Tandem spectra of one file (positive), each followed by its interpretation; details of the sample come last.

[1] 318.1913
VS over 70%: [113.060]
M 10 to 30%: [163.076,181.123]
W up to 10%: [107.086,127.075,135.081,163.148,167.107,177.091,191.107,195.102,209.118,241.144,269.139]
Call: Likely formula C15H24O6 ([M+NH4]+, ion C15H28NO6+). RT 4.3 min.
Fragment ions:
  m/z 269.139 C14H21O5+ (loss of CH7NO)
  m/z 241.144 C13H21O4+ (loss of C2H7NO2)
  m/z 209.118 C12H17O3+
  m/z 181.123 C11H17O2+
  m/z 163.076 C10H11O2+
  m/z 135.081 C9H11O+
  m/z 113.060 C6H9O2+
  m/z 107.086 C8H11+

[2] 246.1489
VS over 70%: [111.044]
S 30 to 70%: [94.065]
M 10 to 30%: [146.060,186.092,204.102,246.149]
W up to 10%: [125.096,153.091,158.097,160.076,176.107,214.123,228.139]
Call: Likely formula C15H19NO2 ([M+H]+, ion C15H20NO2+). RT 4.4 min.
Fragment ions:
  m/z 246.149 C15H20NO2+ precursor
  m/z 214.123 C14H16NO+ (loss of CH4O)
  m/z 204.102 C12H14NO2+ (loss of C3H6)
  m/z 186.092 C12H12NO+ (loss of C3H8O)
  m/z 158.097 C11H12N+ (loss of C4H8O2)
  m/z 146.060 C9H8NO+
  m/z 111.044 C6H7O2+
  m/z 94.065 C6H8N+

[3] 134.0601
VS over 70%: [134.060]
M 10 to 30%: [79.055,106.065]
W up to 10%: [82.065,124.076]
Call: Composition C8H8NO+; not identified further. RT 4.3 min.
Fragment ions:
  m/z 134.060 C8H8NO+ precursor
  m/z 106.065 C7H8N+ (loss of CO)
  m/z 79.055 C6H7+ (loss of C2HNO)

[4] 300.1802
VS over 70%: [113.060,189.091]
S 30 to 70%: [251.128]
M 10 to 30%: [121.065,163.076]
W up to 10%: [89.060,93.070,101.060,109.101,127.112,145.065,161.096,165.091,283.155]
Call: Likely formula C15H22O5 ([M+NH4]+, ion C15H26NO5+). RT 4.2 min.
Fragment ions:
  m/z 283.155 C15H23O5+ (loss of NH3)
  m/z 251.128 C14H19O4+ (loss of CH7NO)
  m/z 189.091 C12H13O2+
  m/z 165.091 C10H13O2+
  m/z 163.076 C10H11O2+
  m/z 161.096 C11H13O+
  m/z 145.065 C10H9O+
  m/z 121.065 C8H9O+
  m/z 113.060 C6H9O2+
  m/z 109.101 C8H13+
  m/z 101.060 C5H9O2+
  m/z 89.060 C4H9O2+

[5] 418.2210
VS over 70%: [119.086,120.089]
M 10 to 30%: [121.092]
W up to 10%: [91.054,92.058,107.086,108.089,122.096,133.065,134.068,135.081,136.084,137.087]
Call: Unassigned. RT 4.5 min.

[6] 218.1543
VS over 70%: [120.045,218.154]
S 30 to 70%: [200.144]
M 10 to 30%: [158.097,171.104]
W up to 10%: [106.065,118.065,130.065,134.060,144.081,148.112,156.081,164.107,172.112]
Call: Likely formula C14H19NO ([M+H]+, ion C14H20NO+). RT 4.4 min.
Fragment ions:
  m/z 218.154 C14H20NO+ precursor
  m/z 200.144 C14H18N+ (loss of H2O)
  m/z 172.112 C12H14N+ (loss of C2H6O)
  m/z 171.104 C12H13N+•
  m/z 164.107 C10H14NO+ (loss of C4H6)
  m/z 158.097 C11H12N+ (loss of C3H8O)
  m/z 156.081 C11H10N+ (loss of C3H10O)
  m/z 148.112 C10H14N+ (loss of C4H6O)
  m/z 134.060 C8H8NO+ (loss of C6H12)
  m/z 130.065 C9H8N+ (loss of C5H12O)
  m/z 120.045 C7H6NO+ (loss of C7H14)
  m/z 118.065 C8H8N+
  m/z 106.065 C7H8N+

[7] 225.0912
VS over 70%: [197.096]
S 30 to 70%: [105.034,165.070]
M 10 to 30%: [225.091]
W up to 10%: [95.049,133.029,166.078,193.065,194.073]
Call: Composition C15H13O2+; not identified further. RT 4.6 min.
Fragment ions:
  m/z 225.091 C15H13O2+ precursor
  m/z 197.096 C14H13O+ (loss of CO)
  m/z 165.070 C13H9+ (loss of C2H4O2)
  m/z 105.034 C7H5O+

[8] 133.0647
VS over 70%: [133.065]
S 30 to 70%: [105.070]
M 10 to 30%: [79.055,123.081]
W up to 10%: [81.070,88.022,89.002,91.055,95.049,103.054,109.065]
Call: Composition C9H9O+; not identified further. RT 4.6 min.
Fragment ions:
  m/z 133.065 C9H9O+ precursor
  m/z 105.070 C8H9+ (loss of CO)
  m/z 103.054 C8H7+ (loss of CH2O)
  m/z 79.055 C6H7+ (loss of C3H2O)

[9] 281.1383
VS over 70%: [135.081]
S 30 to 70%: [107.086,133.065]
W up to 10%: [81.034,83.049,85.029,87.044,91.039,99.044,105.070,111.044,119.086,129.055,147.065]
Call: Composition C15H21O5+; not identified further. RT 4.6 min.
Fragment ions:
  m/z 147.065 C6H11O4+
  m/z 135.081 C9H11O+
  m/z 133.065 C9H9O+
  m/z 129.055 C6H9O3+
  m/z 119.086 C9H11+
  m/z 111.044 C6H7O2+
  m/z 107.086 C8H11+
  m/z 91.039 C3H7O3+
  m/z 85.029 C4H5O2+
  m/z 83.049 C5H7O+
  m/z 81.034 C5H5O+

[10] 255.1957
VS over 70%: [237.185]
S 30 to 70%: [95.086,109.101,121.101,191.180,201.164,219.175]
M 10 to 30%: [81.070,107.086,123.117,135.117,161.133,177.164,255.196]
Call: Composition C15H27O3+; not identified further. RT 4.2 min.
Fragment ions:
  m/z 255.196 C15H27O3+ precursor
  m/z 237.185 C15H25O2+ (loss of H2O)
  m/z 219.175 C15H23O+ (loss of 2 H2O)
  m/z 201.164 C15H21+ (loss of 3 H2O)
  m/z 191.180 C14H23+ (loss of CH2O2 + H2O)
  m/z 177.164 C13H21+ (loss of C2H6O3)
  m/z 161.133 C12H17+ (loss of C3H10O3)
  m/z 135.117 C10H15+
  m/z 123.117 C9H15+
  m/z 121.101 C9H13+
  m/z 109.101 C8H13+
  m/z 107.086 C8H11+
  m/z 95.086 C7H11+
  m/z 81.070 C6H9+

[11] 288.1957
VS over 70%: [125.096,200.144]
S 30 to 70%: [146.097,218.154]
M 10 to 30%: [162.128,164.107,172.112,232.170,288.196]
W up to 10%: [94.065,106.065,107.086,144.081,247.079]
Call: Composition C18H26NO2+; not identified further. RT 4.5 min.
Fragment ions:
  m/z 288.196 C18H26NO2+ precursor
  m/z 232.170 C15H22NO+ (loss of C3H4O)
  m/z 218.154 C14H20NO+ (loss of C4H6O)
  m/z 200.144 C14H18N+ (loss of C4H8O2)
  m/z 172.112 C12H14N+
  m/z 164.107 C10H14NO+
  m/z 162.128 C11H16N+
  m/z 146.097 C10H12N+
  m/z 125.096 C8H13O+
  m/z 106.065 C7H8N+
  m/z 94.065 C6H8N+

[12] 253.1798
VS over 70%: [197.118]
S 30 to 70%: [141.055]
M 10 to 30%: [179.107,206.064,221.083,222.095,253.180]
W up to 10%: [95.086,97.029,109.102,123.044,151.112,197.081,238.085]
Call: Likely formula C15H24O3 ([M+H]+, ion C15H25O3+). RT 4.7 min.
Fragment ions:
  m/z 253.180 C15H25O3+ precursor
  m/z 197.118 C11H17O3+ (loss of C4H8)
  m/z 179.107 C11H15O2+ (loss of C4H10O)
  m/z 141.055 C7H9O3+
  m/z 123.044 C7H7O2+
  m/z 97.029 C5H5O2+

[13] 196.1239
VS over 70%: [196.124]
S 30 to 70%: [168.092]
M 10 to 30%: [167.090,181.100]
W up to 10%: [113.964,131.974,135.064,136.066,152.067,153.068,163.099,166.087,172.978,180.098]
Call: Unknown. RT 4.3 min.

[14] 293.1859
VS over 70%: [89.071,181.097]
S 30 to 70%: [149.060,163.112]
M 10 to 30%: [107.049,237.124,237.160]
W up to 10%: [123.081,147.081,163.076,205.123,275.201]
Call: Likely formula C16H24N2O3 ([M+H]+, ion C16H25N2O3+). RT 4.2 min.
Fragment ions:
  m/z 237.160 C13H21N2O2+ (loss of C3H4O)
  m/z 237.124 C12H17N2O3+ (loss of C4H8)
  m/z 205.123 C13H17O2+ (loss of C3H8N2O)
  m/z 181.097 C9H13N2O2+
  m/z 163.112 C11H15O+
  m/z 163.076 C10H11O2+
  m/z 149.060 C9H9O2+
  m/z 107.049 C7H7O+
  m/z 89.071 C3H9N2O+
Candidates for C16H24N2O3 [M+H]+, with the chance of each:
  CCC(=O)NNC(=O)CCc1ccc(O)c(C(C)(C)C)c1 (in silico) 0.19
  other 0.81

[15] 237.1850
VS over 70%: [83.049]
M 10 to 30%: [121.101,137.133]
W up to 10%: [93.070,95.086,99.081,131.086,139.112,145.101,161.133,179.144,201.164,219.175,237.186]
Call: Composition C15H25O2+; not identified further. RT 4.7 min.
Fragment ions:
  m/z 237.186 C15H25O2+ precursor
  m/z 219.175 C15H23O+ (loss of H2O)
  m/z 161.133 C12H17+ (loss of C3H8O2)
  m/z 139.112 C9H15O+ (loss of C6H10O)
  m/z 137.133 C10H17+
  m/z 121.101 C9H13+
  m/z 99.081 C6H11O+
  m/z 95.086 C7H11+
  m/z 83.049 C5H7O+

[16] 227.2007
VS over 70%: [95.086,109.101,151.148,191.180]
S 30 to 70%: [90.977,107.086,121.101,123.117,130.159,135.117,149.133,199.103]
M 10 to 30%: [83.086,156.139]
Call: Likely formula C14H26O2 ([M+H]+, ion C14H27O2+). RT 4.5 min.
Fragment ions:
  m/z 191.180 C14H23+ (loss of 2 H2O)
  m/z 151.148 C11H19+ (loss of C3H8O2)
  m/z 149.133 C11H17+ (loss of C3H10O2)
  m/z 123.117 C9H15+
  m/z 121.101 C9H13+
  m/z 109.101 C8H13+
  m/z 107.086 C8H11+
  m/z 95.086 C7H11+
  m/z 83.086 C6H11+

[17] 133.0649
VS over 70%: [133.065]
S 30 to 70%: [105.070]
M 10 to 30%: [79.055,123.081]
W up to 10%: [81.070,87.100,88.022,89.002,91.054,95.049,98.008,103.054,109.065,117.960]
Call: Composition C9H9O+; not identified further. Likely class: Benzene and substituted derivatives. RT 4.1 min.
Fragment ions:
  m/z 133.065 C9H9O+ precursor
  m/z 105.070 C8H9+ (loss of CO)
  m/z 103.054 C8H7+ (loss of CH2O)
  m/z 79.055 C6H7+ (loss of C3H2O)

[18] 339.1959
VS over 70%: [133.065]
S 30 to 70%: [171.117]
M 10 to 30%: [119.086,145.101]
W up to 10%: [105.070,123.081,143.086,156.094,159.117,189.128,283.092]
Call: Composition C22H27O3+; not identified further. RT 4.6 min.
Fragment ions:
  m/z 189.128 C13H17O+
  m/z 171.117 C13H15+
  m/z 145.101 C11H13+
  m/z 133.065 C9H9O+
  m/z 119.086 C9H11+

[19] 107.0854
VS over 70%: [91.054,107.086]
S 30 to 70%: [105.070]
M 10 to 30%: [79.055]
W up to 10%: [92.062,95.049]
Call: Composition C8H11+; not identified further. RT 4.5 min.
Fragment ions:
  m/z 107.086 C8H11+ precursor
  m/z 91.054 C7H7+ (loss of CH4)
  m/z 79.055 C6H7+ (loss of C2H4)
Candidates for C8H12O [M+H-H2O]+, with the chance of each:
  2,5-dimethylcyclohexa-2,4-dien-1-ol, CC1=CC=C(C)C(O)C1 0.07
  1,5-dimethylcyclohexa-2,4-dien-1-ol, CC1=CC=CC(C)(O)C1 0.06
  1,4-dimethylcyclohexa-2,4-dien-1-ol, CC1=CCC(C)(O)C=C1 0.05
  other 0.82

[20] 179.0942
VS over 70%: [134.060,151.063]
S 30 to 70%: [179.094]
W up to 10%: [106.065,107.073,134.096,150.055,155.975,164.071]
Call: Not annotated. RT 4.3 min.

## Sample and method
Sample origin: Homo sapiens
MS platform: Q Exactive
Clinical group: no disease reported
Extract: methanol-water (1:1)
Material: tooth powder
Method: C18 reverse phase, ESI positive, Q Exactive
Title: phase2 1000 teeth
